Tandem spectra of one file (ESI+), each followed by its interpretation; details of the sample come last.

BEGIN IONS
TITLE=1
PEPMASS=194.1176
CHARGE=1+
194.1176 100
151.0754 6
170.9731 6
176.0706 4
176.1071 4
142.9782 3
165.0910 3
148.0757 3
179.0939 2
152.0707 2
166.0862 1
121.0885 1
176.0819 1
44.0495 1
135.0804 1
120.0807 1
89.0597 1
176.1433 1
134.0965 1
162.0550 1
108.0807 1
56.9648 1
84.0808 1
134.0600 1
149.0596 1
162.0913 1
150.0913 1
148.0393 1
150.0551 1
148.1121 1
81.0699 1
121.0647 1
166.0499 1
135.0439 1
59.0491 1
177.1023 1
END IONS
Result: Composition C11H16NO2+; not identified further. Estimated probability 1.00. Eluted at 92 s.

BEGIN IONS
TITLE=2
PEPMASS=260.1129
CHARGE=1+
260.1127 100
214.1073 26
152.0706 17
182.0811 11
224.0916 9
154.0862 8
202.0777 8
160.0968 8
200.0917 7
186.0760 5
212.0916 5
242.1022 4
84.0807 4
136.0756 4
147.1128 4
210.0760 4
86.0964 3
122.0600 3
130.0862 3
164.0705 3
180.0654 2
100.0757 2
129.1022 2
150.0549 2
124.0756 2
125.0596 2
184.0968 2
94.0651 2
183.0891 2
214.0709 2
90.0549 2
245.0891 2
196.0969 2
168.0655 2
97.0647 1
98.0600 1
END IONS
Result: C11H18NO6+; most likely C11H17NO6 as [M+H]+. No structure assigned. Likely class: Carboxylic acids and derivatives. Estimated probability 0.96. Eluted at 85 s.

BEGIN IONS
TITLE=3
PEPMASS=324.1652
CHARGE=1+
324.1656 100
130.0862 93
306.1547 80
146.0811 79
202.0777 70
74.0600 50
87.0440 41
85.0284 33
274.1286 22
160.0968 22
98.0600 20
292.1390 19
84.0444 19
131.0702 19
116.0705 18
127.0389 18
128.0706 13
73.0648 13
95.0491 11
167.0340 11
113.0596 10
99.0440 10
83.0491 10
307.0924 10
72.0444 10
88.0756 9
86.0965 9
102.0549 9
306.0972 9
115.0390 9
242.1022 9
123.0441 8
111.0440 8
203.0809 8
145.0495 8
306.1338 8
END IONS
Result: Unknown. Eluted at 71 s.

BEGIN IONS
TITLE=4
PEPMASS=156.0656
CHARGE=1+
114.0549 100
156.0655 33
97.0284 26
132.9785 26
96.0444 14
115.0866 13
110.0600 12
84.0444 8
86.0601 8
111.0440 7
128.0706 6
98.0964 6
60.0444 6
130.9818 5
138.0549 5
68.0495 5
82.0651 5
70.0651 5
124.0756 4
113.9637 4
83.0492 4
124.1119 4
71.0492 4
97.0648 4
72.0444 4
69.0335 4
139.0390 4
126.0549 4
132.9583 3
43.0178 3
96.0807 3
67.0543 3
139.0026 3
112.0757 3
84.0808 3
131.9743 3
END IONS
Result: Composition C7H10NO3+; not identified further. Estimated probability 0.99. Eluted at 79 s.

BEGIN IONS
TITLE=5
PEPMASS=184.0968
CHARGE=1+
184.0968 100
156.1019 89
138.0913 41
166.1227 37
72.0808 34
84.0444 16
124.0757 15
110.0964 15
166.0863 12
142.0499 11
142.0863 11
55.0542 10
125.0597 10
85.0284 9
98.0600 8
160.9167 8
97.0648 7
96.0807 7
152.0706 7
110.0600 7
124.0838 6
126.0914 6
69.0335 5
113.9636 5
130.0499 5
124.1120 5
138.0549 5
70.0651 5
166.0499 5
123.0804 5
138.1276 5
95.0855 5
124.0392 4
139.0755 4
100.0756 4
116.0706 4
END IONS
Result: Composition C9H14NO3+; not identified further. May be an in-source fragment. Estimated probability 1.00. Eluted at 94 s.

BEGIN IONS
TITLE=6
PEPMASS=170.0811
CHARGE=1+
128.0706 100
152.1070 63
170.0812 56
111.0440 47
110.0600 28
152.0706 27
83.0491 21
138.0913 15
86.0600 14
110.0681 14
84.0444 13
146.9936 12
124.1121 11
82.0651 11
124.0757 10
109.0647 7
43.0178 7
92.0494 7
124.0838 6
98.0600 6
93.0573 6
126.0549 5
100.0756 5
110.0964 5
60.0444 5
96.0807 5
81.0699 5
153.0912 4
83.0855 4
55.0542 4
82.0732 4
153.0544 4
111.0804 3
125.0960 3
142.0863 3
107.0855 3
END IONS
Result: Composition C8H12NO3+; not identified further. Estimated probability 1.00. Eluted at 74 s.

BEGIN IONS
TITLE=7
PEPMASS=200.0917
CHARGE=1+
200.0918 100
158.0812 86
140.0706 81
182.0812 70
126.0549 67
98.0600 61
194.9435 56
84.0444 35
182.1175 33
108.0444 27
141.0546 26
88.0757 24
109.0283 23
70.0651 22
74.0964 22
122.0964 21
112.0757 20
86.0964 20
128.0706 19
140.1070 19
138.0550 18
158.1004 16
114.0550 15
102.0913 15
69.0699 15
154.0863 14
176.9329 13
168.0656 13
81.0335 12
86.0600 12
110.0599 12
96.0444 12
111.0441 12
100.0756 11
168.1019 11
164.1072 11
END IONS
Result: Composition C9H14NO4+; not identified further. May be an in-source fragment. Estimated probability 1.00. Eluted at 82 s.

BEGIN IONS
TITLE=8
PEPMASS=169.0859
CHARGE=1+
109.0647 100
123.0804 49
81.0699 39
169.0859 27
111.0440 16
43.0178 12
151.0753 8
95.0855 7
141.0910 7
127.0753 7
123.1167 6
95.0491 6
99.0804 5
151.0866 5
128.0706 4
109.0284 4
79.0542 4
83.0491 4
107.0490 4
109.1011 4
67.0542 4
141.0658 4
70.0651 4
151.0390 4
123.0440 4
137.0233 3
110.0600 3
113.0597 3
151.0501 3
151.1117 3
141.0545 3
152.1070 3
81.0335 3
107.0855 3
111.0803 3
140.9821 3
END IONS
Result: C9H13O3+; most likely C9H12O3 as [M+H]+. No structure assigned. Estimated probability 0.82. Eluted at 78 s.
Candidates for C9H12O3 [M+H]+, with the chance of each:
  3-methyl-2-(3-oxobutyl)-2H-furan-5-one, CC(=O)CCC1OC(=O)C=C1C 27%
  3,5-dimethyl-5-(2-oxopropyl)furan-2-one, CC(=O)CC1(C)C=C(C)C(=O)O1 14%
  CC(=O)CCC1=C(C)COC1=O (in silico) 5%
  other 54%

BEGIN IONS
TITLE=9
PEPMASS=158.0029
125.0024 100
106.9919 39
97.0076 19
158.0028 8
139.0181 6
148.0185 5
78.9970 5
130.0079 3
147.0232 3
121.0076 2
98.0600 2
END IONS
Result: Not annotated. Eluted at 83 s.

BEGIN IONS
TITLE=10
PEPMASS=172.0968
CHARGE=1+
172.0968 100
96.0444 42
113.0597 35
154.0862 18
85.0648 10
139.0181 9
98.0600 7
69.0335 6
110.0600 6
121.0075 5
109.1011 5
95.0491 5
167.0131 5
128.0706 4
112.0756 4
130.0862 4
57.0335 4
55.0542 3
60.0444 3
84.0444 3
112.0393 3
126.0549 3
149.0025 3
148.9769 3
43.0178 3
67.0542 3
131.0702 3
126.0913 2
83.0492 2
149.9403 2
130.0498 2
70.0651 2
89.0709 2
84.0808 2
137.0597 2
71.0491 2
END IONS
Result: Composition C8H14NO3+; not identified further. Estimated probability 0.99. Eluted at 94 s.

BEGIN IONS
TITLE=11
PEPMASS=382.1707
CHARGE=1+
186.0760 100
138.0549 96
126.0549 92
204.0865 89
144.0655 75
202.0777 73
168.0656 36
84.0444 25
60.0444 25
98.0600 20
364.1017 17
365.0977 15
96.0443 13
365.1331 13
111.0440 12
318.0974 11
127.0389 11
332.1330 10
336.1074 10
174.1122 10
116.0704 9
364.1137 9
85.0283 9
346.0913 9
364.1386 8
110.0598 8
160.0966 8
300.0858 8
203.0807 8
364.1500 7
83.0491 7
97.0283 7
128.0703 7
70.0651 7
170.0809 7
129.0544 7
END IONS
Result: C15H28NO10+; most likely C15H27NO10 as [M+H]+. No structure assigned. Likely class: Organooxygen compounds. Estimated probability 0.95. Eluted at 94 s.

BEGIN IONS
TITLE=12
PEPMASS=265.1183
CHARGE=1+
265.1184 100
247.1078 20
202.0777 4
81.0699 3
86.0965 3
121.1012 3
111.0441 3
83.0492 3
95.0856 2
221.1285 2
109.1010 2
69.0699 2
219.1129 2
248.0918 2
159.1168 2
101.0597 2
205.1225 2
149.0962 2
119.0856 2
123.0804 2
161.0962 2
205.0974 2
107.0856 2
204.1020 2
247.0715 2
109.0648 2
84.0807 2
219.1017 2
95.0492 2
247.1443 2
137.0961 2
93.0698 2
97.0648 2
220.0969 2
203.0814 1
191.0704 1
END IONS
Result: Best ion formula, uncertain: C13H17N2O4+. Estimated probability 0.54. Eluted at 90 s.

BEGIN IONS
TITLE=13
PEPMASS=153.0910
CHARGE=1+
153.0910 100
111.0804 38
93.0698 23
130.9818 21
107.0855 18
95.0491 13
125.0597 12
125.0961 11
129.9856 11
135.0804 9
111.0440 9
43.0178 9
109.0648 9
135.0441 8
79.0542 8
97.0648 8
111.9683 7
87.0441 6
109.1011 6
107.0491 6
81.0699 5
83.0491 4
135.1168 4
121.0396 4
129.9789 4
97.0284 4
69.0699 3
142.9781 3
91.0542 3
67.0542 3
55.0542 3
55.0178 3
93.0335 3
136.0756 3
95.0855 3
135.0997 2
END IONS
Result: Composition C9H13O2+; not identified further. Estimated probability 0.99. Eluted at 86 s.

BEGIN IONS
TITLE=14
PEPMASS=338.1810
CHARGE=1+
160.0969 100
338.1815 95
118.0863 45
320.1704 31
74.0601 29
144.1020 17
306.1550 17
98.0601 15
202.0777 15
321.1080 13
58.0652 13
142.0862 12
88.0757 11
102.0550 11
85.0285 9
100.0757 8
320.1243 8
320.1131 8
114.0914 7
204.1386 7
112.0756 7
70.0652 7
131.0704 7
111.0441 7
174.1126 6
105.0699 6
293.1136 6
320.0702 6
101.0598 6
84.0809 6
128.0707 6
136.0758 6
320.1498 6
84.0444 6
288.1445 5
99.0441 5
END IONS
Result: Composition C14H28NO8+; not identified further. Estimated probability 1.00. Eluted at 88 s.

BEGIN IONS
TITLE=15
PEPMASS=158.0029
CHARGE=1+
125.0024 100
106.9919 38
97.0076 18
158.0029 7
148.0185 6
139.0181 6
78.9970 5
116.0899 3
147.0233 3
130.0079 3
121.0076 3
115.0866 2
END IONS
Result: Not annotated. Eluted at 77 s.

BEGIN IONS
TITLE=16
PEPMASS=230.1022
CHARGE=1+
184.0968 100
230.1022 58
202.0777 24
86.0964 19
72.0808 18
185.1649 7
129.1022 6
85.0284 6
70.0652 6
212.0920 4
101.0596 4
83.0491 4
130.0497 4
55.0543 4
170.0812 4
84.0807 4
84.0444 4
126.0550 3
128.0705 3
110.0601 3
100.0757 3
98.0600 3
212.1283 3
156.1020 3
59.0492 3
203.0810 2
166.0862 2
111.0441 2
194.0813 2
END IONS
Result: Composition C10H16NO5+; not identified further. Likely class: Carboxylic acids and derivatives. Estimated probability 1.00. Eluted at 93 s.

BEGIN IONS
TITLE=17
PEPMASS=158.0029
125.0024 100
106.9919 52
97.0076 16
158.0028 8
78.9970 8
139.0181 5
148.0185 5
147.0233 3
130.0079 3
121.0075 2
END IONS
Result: No confident match or formula. Eluted at 71 s.

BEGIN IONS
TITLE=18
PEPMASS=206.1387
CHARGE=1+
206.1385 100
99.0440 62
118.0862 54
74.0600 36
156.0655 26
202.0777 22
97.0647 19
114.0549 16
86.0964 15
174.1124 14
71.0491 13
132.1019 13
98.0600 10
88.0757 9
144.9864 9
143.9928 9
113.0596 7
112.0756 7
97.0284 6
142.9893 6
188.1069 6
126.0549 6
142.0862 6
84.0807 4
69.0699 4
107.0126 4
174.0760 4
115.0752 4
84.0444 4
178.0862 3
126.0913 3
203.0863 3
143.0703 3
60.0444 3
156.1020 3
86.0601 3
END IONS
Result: Composition C9H20NO4+; not identified further. Estimated probability 0.99. Eluted at 79 s.

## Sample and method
Instrument: Orbitrap Exploris 120
Preparation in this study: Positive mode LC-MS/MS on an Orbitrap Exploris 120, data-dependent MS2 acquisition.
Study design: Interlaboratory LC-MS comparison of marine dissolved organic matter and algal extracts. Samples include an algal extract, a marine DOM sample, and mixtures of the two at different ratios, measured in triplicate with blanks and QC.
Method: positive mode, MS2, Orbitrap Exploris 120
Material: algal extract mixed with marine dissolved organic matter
Data set: DOM Interlab LCMS Study - Lab 19
Keywords: Marine DOM, Algal Extract, Interlab LCMS Study
Accession: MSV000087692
